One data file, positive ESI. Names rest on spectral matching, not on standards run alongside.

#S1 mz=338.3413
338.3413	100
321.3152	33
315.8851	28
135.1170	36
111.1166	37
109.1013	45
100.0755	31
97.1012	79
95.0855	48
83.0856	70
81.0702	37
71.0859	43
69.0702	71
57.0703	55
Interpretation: Main product ions: 97.1012 C7H13+, 83.0856 C6H11+, 69.0702 C5H9+. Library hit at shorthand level: FA 22:1 amide | C22H43NO | [M+H]+. Observed at 403 s.

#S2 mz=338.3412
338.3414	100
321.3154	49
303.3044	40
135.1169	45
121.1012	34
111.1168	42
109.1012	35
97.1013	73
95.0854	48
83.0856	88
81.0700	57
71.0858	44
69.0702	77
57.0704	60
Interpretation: Peaks explained: 97.1013 C7H13+, 83.0856 C6H11+, 69.0702 C5H9+. FA 22:1 amide, C22H43NO, [M+H]+ (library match). Belongs to fatty acid amide. Observed at 616 s.

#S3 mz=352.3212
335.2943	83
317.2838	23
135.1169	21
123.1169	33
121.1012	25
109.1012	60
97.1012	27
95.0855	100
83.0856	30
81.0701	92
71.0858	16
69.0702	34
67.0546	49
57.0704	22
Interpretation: Peaks explained: 95.0855 C7H11+, 81.0701 C6H9+. Ion formula C22H42NO2+; adduct and structure open. Confidence 1.00. Observed at 666 s.

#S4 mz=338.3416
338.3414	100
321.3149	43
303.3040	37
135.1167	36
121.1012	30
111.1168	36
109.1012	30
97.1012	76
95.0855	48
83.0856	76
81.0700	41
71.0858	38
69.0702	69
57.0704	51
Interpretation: Main product ions: 97.1012 C7H13+, 83.0856 C6H11+, 69.0702 C5H9+, 57.0704 C4H9+. FA 22:1 amide, C22H43NO, [M+H]+ (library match). Observed at 677 s.

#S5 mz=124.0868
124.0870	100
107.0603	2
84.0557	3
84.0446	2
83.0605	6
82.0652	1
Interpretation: Peaks explained: 107.0603 C6H7N2+, 84.0557 C3H6N3+, 83.0605 C4H7N2+. Ion formula C6H10N3+; adduct and structure open. Confidence 1.00. Observed at 746 s.

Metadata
Acquired on: Q Exactive
Method: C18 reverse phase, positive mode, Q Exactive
Run type: blank
Dataset: ONR Primary - plasma
MassIVE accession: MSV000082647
